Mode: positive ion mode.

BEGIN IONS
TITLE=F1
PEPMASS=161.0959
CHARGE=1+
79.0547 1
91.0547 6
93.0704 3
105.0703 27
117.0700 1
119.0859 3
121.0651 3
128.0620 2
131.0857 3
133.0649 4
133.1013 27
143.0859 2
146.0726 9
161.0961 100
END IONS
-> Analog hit: 4-Phenyl-3-buten-2-one | CC(=O)C=Cc1ccccc1 | [M+H]+ | delta +14.0157 | +CH2. Formula C11H12O, [M+H]+. Probably one more CH2 (methylated form or homolog); the site is not known. The link is tentative. Retention time: 10.3 min.
Assigned peaks: 79.0547: C6H7+; 91.0547: C7H7+; 93.0704: C7H9+; 105.0703: C8H9+; 117.0700: C9H9+; 119.0859: C9H11+; 121.0651: C8H9O+; 131.0857: C10H11+; 133.1013: C10H13+; 143.0859: C11H11+; 146.0726: C10H10O+•; 161.0961: C11H13O+ precursor

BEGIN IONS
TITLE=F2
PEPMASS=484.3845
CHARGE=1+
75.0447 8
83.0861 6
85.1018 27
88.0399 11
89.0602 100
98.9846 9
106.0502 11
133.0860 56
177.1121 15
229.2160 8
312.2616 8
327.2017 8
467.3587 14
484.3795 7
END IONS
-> Ion C24H54NO8+, likely [M+NH4]+ of C24H50O8; structure open. Class: Organooxygen compounds. (p = 0.97). Retention time: 10.3 min.
Assigned peaks: 75.0447: C3H7O2+; 83.0861: C6H11+; 85.1018: C6H13+; 89.0602: C4H9O2+; 133.0860: C6H13O3+; 177.1121: C8H17O4+; 229.2160: C14H29O2+; 327.2017: C14H31O8+; 467.3587: C24H51O8+
Chance of each structure for C24H50O8 [M+NH4]+: 50% CCCCCCCCCCOCCOCCOCCOCCOCCOCCOCCO; 50% none of these

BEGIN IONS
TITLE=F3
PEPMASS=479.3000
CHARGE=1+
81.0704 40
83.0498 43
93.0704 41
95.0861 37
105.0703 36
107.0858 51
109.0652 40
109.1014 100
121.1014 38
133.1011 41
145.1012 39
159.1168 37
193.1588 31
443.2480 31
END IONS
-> The ion is C27H43O7+. (p = 1.00). Retention time: 10.3 min.
Assigned peaks: 81.0704: C6H9+; 83.0498: C5H7O+; 93.0704: C7H9+; 95.0861: C7H11+; 105.0703: C8H9+; 107.0858: C8H11+; 109.0652: C7H9O+; 109.1014: C8H13+; 121.1014: C9H13+; 133.1011: C10H13+; 145.1012: C11H13+; 159.1168: C12H15+; 193.1588: C13H21O+

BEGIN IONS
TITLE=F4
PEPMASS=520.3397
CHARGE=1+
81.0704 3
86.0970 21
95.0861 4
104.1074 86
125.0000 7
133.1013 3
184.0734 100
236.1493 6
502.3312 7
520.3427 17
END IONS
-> Level 3: LPC 18:2 | C26H50NO7P | [M+H]+. Double-bond position and branching are not determined. Retention time: 10.0 min.
Assigned peaks: 86.0970: C5H12N+; 104.1074: C5H14NO+; 125.0000: C2H6O4P+; 184.0734: C5H15NO4P+; 502.3312: C26H49NO6P+; 520.3427: C26H51NO7P+ precursor

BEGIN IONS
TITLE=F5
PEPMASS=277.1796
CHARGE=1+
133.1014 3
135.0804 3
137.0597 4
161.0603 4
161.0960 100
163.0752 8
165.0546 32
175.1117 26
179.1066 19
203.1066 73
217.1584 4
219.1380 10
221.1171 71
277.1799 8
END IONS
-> The ion is C17H25O3+. (p = 1.00). Retention time: 10.4 min.
Assigned peaks: 161.0603: C10H9O2+; 161.0960: C11H13O+; 163.0752: C10H11O2+; 165.0546: C9H9O3+; 175.1117: C12H15O+; 179.1066: C11H15O2+; 203.1066: C13H15O2+; 219.1380: C14H19O2+; 221.1171: C13H17O3+; 277.1799: C17H25O3+ precursor
Chance of each structure for C17H24O3 [M+H]+: 10% CC(C)(C)C1=CC(=CC(=O)CO)C=C(C(C)(C)C)C1=O; 90% none of these

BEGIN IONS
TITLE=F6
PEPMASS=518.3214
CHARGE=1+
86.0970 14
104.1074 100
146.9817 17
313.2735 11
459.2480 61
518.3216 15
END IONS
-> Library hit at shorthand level: LPC 16:0 | C24H50NO7P | [M+Na]+. Retention time: 10.2 min.
Assigned peaks: 86.0970: C5H12N+; 104.1074: C5H14NO+; 146.9817: C2H5NaO4P+; 518.3216: C24H50NNaO7P+ precursor

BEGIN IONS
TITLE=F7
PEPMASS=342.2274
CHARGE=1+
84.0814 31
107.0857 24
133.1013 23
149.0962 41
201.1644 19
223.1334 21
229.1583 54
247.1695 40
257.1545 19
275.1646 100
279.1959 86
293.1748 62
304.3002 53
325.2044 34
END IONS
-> The ion is C18H32NO5+. (p = 1.00). Retention time: 10.0 min.
Assigned peaks: 107.0857: C8H11+; 133.1013: C10H13+; 149.0962: C10H13O+; 201.1644: C15H21+; 223.1334: C13H19O3+; 247.1695: C16H23O2+; 257.1545: C17H21O2+; 275.1646: C17H23O3+; 279.1959: C17H27O3+; 293.1748: C17H25O4+

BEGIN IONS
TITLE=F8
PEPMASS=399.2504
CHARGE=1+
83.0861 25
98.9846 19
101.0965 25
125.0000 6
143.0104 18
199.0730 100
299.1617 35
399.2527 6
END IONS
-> C18H39O7P, seen as [M+H]+. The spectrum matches Tri(butoxyethyl)phosphate, CCCCOCCOP(=O)(OCCOCCCC)OCCOCCCC (MSI level 2). (Organic phosphoric acids and derivatives). Retention time: 10.4 min.
Assigned peaks: 83.0861: C6H11+; 98.9846: H4O4P+; 101.0965: C6H13O+; 125.0000: C2H6O4P+; 143.0104: C2H8O5P+; 199.0730: C6H16O5P+; 399.2527: C18H40O7P+ precursor

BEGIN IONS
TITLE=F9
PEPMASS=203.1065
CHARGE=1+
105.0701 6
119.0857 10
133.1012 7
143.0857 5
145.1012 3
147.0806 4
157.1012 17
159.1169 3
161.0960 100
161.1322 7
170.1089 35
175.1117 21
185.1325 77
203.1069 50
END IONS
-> The ion is C13H15O2+. (p = 1.00). Retention time: 10.4 min.
Assigned peaks: 105.0701: C8H9+; 119.0857: C9H11+; 133.1012: C10H13+; 143.0857: C11H11+; 157.1012: C12H13+; 161.0960: C11H13O+; 175.1117: C12H15O+; 203.1069: C13H15O2+ precursor

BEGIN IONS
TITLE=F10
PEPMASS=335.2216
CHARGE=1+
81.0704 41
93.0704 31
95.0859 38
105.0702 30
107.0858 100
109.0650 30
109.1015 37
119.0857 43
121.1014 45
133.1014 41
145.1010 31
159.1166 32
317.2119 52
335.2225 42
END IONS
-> Ion C20H31O4+, likely [M+H]+ of C20H30O4; structure open. (p = 0.73). Retention time: 10.2 min.
Assigned peaks: 81.0704: C6H9+; 93.0704: C7H9+; 95.0859: C7H11+; 105.0702: C8H9+; 107.0858: C8H11+; 109.0650: C7H9O+; 109.1015: C8H13+; 119.0857: C9H11+; 121.1014: C9H13+; 133.1014: C10H13+; 145.1010: C11H13+; 159.1166: C12H15+; 317.2119: C20H29O3+; 335.2225: C20H31O4+ precursor

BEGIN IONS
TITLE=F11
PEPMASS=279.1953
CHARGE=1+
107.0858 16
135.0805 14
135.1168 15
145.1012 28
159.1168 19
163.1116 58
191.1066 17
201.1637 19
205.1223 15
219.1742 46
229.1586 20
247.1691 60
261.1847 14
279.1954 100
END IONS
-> The ion is C17H27O3+. (p = 1.00). Retention time: 10.1 min.
Assigned peaks: 107.0858: C8H11+; 135.0805: C9H11O+; 135.1168: C10H15+; 145.1012: C11H13+; 159.1168: C12H15+; 163.1116: C11H15O+; 191.1066: C12H15O2+; 201.1637: C15H21+; 205.1223: C13H17O2+; 219.1742: C15H23O+; 229.1586: C16H21O+; 247.1691: C16H23O2+; 279.1954: C17H27O3+ precursor

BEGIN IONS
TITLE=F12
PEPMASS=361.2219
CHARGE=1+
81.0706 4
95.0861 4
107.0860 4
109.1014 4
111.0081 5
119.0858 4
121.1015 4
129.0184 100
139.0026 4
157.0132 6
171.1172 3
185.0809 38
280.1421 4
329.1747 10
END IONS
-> [M+H]+ of C18H32O7: Tributyl citrate, CCCCOC(=O)CC(O)(CC(=O)OCCCC)C(=O)OCCCC, or an isomer much like it. Class: Carboxylic acids and derivatives. (p = 0.96). Retention time: 10.5 min.
Assigned peaks: 107.0860: C8H11+; 109.1014: C8H13+; 111.0081: C5H3O3+; 121.1015: C9H13+; 129.0184: C5H5O4+; 157.0132: C6H5O5+; 185.0809: C9H13O4+
Chance of each structure for C18H32O7 [M+H]+: 28% Tributyl citrate, CCCCOC(=O)CC(O)(CC(=O)OCCCC)C(=O)OCCCC; 4% tris(2-methylpropyl) 2-hydroxypropane-1,2,3-tricarboxylate, CC(C)COC(=O)CC(O)(CC(=O)OCC(C)C)C(=O)OCC(C)C; 68% none of these

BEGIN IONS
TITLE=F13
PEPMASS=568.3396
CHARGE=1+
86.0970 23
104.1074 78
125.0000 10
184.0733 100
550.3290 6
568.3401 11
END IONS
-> [M+H]+ of LPC 22:6, C30H50NO7P (rule-based lipid annotation). Retention time: 10.0 min.
Assigned peaks: 86.0970: C5H12N+; 104.1074: C5H14NO+; 125.0000: C2H6O4P+; 184.0733: C5H15NO4P+; 568.3401: C30H51NO7P+ precursor

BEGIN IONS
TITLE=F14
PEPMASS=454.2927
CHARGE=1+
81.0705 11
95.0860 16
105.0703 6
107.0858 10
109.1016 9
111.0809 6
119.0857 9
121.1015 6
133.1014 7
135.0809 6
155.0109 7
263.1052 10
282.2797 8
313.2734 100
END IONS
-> Fragments are those of a lysophosphatidylethanolamine. Mass fits LPE 16:0, C21H44NO7P, as [M+H]+. Branching and the place of the chain on the backbone are not determined. Retention time: 10.2 min.
Assigned peaks: 81.0705: C6H9+; 95.0860: C7H11+; 105.0703: C8H9+; 107.0858: C8H11+; 109.1016: C8H13+; 111.0809: C7H11O+; 119.0857: C9H11+; 121.1015: C9H13+; 133.1014: C10H13+; 135.0809: C9H11O+; 155.0109: C3H8O5P+; 282.2797: C18H36NO+

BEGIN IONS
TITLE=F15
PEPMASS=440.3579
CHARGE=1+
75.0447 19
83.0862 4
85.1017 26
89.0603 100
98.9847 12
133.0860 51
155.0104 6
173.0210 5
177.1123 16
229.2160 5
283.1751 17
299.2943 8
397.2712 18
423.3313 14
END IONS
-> Ion C22H50NO7+, likely [M+NH4]+ of C22H46O7; structure open. Class: Organooxygen compounds. (p = 0.95). Retention time: 10.3 min.
Assigned peaks: 75.0447: C3H7O2+; 83.0862: C6H11+; 85.1017: C6H13+; 89.0603: C4H9O2+; 133.0860: C6H13O3+; 177.1123: C8H17O4+; 229.2160: C14H29O2+; 283.1751: C12H27O7+
Chance of each structure for C22H46O7 [M+NH4]+: 45% CCCCCCCCCCOCCOCCOCCOCCOCCOCCO; 6% CC(C)CCCCCCCOCCOCCOCCOCCOCCOCCO; 49% none of these

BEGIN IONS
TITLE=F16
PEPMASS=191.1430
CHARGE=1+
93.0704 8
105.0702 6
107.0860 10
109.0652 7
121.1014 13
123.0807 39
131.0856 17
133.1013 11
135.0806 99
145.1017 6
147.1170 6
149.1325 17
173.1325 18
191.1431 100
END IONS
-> The ion is C13H19O+. (p = 1.00). Retention time: 10.0 min.
Assigned peaks: 93.0704: C7H9+; 105.0702: C8H9+; 107.0860: C8H11+; 109.0652: C7H9O+; 121.1014: C9H13+; 123.0807: C8H11O+; 131.0856: C10H11+; 133.1013: C10H13+; 135.0806: C9H11O+; 145.1017: C11H13+; 147.1170: C11H15+; 149.1325: C11H17+; 173.1325: C13H17+; 191.1431: C13H19O+ precursor
Chance of each structure: 13% 4-(2,6,6-trimethylcyclohex-2-en-1-ylidene)but-3-en-2-one, CC(=O)C=C=C1C(C)=CCCC1(C)C as [M+H]+; 6% hydroxy-beta-ionone, CC(=O)C=CC1=C(C)CC(O)CC1(C)C as [M+H-H2O]+; 81% none of these

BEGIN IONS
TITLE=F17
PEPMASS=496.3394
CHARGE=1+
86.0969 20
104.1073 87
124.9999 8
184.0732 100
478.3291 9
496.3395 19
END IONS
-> Fragments are those of a lysophosphatidylcholine. Mass fits LPC 16:0, C24H50NO7P, as [M+H]+. The spectrum gives chain length, not branching or attachment site. Retention time: 10.2 min.
Assigned peaks: 86.0969: C5H12N+; 104.1073: C5H14NO+; 124.9999: C2H6O4P+; 184.0732: C5H15NO4P+; 478.3291: C24H49NO6P+; 496.3395: C24H51NO7P+ precursor

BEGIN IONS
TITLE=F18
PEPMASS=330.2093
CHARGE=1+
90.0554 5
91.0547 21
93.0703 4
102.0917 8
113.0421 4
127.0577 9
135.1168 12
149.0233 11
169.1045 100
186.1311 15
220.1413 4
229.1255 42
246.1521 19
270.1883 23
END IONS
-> Ion C17H32NO3S+, likely [M+H]+ of C17H31NO3S; structure open. (p = 0.91). Retention time: 10.5 min.
Assigned peaks: 90.0554: C3H8NO2+; 91.0547: C7H7+; 93.0703: C7H9+; 102.0917: C5H12NO+; 127.0577: C7H11S+; 135.1168: C10H15+; 169.1045: C10H17S+; 186.1311: C10H20NS+; 229.1255: C12H21O2S+; 246.1521: C12H24NO2S+

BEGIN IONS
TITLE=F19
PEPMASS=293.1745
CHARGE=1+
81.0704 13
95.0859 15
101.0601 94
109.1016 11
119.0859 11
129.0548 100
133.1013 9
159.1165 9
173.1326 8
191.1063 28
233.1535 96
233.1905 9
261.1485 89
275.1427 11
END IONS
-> Ion C17H25O4+, likely [M+H]+ of C17H24O4; structure open. (p = 0.96). Retention time: 10.6 min.
Assigned peaks: 81.0704: C6H9+; 95.0859: C7H11+; 101.0601: C5H9O2+; 109.1016: C8H13+; 119.0859: C9H11+; 129.0548: C6H9O3+; 133.1013: C10H13+; 159.1165: C12H15+; 173.1326: C13H17+; 191.1063: C12H15O2+; 233.1535: C15H21O2+; 261.1485: C16H21O3+
Chance of each structure for C17H24O4 [M+H]+: 11% COC(=O)CCCC(=O)c1cc(C(C)C)c(OC)cc1C; 6% methyl 5-(4-ethoxy-2,3,6-trimethylphenyl)-5-oxopentanoate, CCOc1cc(C)c(C(=O)CCCC(=O)OC)c(C)c1C; 83% none of these

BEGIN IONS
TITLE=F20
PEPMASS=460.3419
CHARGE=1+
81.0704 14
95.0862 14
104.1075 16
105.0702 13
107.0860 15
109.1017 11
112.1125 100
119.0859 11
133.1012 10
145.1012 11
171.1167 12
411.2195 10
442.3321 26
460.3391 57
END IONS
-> No annotation. Retention time: 10.3 min.

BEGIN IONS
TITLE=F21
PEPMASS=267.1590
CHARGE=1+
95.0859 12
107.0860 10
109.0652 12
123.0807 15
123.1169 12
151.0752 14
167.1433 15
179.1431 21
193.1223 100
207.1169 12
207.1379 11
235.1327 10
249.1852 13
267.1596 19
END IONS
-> The ion is C15H23O4+. (p = 1.00). Retention time: 10.1 min.
Assigned peaks: 95.0859: C7H11+; 107.0860: C8H11+; 109.0652: C7H9O+; 123.0807: C8H11O+; 123.1169: C9H15+; 151.0752: C9H11O2+; 167.1433: C11H19O+; 179.1431: C12H19O+; 193.1223: C12H17O2+; 207.1379: C13H19O2+; 235.1327: C14H19O3+; 267.1596: C15H23O4+ precursor

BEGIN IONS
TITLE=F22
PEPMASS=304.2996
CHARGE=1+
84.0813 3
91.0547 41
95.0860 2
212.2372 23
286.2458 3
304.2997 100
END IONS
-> [M]+ of C21H38N: Benzododecinium, CCCCCCCCCCCC[N+](C)(C)Cc1ccccc1, or an isomer much like it. Class: Benzene and substituted derivatives. (p = 0.97). Retention time: 10.1 min.
Assigned peaks: 84.0813: C5H10N+; 91.0547: C7H7+; 212.2372: C14H30N+; 304.2997: C21H38N+ precursor
Chance of each structure for C21H38N [M]+: 97% Benzododecinium, CCCCCCCCCCCC[N+](C)(C)Cc1ccccc1; 3% none of these

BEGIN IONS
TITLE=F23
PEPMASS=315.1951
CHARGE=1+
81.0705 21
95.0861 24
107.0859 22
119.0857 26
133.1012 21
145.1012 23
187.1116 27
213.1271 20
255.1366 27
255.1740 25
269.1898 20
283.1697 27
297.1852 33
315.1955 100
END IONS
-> The ion is C20H27O3+. (p = 0.99). Retention time: 10.3 min.
Assigned peaks: 81.0705: C6H9+; 95.0861: C7H11+; 107.0859: C8H11+; 119.0857: C9H11+; 133.1012: C10H13+; 145.1012: C11H13+; 187.1116: C13H15O+; 213.1271: C15H17O+; 283.1697: C19H23O2+; 297.1852: C20H25O2+; 315.1955: C20H27O3+ precursor

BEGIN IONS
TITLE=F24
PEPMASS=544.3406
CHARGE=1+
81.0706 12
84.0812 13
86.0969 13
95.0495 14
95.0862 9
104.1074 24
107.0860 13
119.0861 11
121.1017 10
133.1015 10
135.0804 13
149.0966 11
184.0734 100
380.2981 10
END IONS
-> Lipid: LPC 20:4 (C28H50NO7P, [M+H]+). Double-bond position and branching are not determined. Retention time: 10.0 min.
Assigned peaks: 81.0706: C6H9+; 84.0812: C5H10N+; 86.0969: C5H12N+; 95.0495: C6H7O+; 95.0862: C7H11+; 104.1074: C5H14NO+; 107.0860: C8H11+; 119.0861: C9H11+; 121.1017: C9H13+; 133.1015: C10H13+; 135.0804: C9H11O+; 149.0966: C10H13O+; 184.0734: C5H15NO4P+

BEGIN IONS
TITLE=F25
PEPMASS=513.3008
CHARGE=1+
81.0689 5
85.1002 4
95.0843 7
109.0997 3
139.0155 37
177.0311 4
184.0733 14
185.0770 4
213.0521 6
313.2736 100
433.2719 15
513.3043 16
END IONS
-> No confident match or formula. Retention time: 10.3 min.

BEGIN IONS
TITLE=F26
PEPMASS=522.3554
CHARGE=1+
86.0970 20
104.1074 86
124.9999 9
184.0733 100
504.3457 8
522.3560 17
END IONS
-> Level 3: LPC 18:1 | C26H52NO7P | [M+H]+. Retention time: 10.4 min.
Assigned peaks: 86.0970: C5H12N+; 104.1074: C5H14NO+; 124.9999: C2H6O4P+; 184.0733: C5H15NO4P+; 504.3457: C26H51NO6P+; 522.3560: C26H53NO7P+ precursor

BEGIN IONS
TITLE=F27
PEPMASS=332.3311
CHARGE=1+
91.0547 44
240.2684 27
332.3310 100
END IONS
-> [M]+ of C23H42N: Benzyl-dimethyl-tetradecylammonium, CCCCCCCCCCCCCC[N+](C)(C)Cc1ccccc1, or an isomer much like it. Class: Benzene and substituted derivatives. (p = 0.95). Retention time: 10.4 min.
Assigned peaks: 91.0547: C7H7+; 240.2684: C16H34N+; 332.3310: C23H42N+ precursor
Chance of each structure for C23H42N [M]+: 95% Benzyl-dimethyl-tetradecylammonium, CCCCCCCCCCCCCC[N+](C)(C)Cc1ccccc1; 5% none of these

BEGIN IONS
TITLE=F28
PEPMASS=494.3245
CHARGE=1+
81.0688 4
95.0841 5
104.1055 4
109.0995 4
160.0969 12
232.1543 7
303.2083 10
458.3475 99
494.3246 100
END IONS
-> No annotation. Retention time: 10.5 min.

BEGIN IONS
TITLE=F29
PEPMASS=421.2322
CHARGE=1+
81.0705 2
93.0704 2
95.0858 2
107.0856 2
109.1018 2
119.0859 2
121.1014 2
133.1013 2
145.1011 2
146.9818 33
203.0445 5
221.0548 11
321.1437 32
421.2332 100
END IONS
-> Ion C18H39NaO7P+, likely [M+Na]+ of C18H39O7P; structure open. (p = 0.94). Retention time: 10.4 min.
Assigned peaks: 81.0705: C6H9+; 93.0704: C7H9+; 95.0858: C7H11+; 107.0856: C8H11+; 109.1018: C8H13+; 119.0859: C9H11+; 121.1014: C9H13+; 133.1013: C10H13+; 145.1011: C11H13+; 146.9818: C2H5NaO4P+; 203.0445: C6H13NaO4P+; 221.0548: C6H15NaO5P+; 321.1437: C12H27NaO6P+; 421.2332: C18H39NaO7P+ precursor
Chance of each structure for C18H39O7P [M+Na]+: 16% Tri(butoxyethyl)phosphate, CCCCOCCOP(=O)(OCCOCCCC)OCCOCCCC; 84% none of these

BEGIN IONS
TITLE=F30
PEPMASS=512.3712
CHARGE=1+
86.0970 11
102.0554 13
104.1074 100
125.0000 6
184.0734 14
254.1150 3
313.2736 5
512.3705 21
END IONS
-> Ion C25H55NO7P+, likely [M+H]+ of C25H54NO7P; structure open. Class: Glycerophospholipids. (p = 0.93). Retention time: 10.2 min.
Assigned peaks: 86.0970: C5H12N+; 102.0554: C4H8NO2+; 104.1074: C5H14NO+; 125.0000: C2H6O4P+; 184.0734: C5H15NO4P+; 512.3705: C25H55NO7P+ precursor
Chance of each structure for C25H54NO7P [M+H]+: 24% 1-O-(2-methoxyhexadecyl)-glycerol-3-phosphocholine, CCCCCCCCCCCCCCC(COCC(O)COP(=O)([O-])OCC[N+](C)(C)C)OC; 76% none of these

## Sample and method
Source given for the study: environmental samples
Instrument: Q Exactive
Extract: solid-phase extraction, PPL cartridge
Material: seawater dissolved organic matter
Setting: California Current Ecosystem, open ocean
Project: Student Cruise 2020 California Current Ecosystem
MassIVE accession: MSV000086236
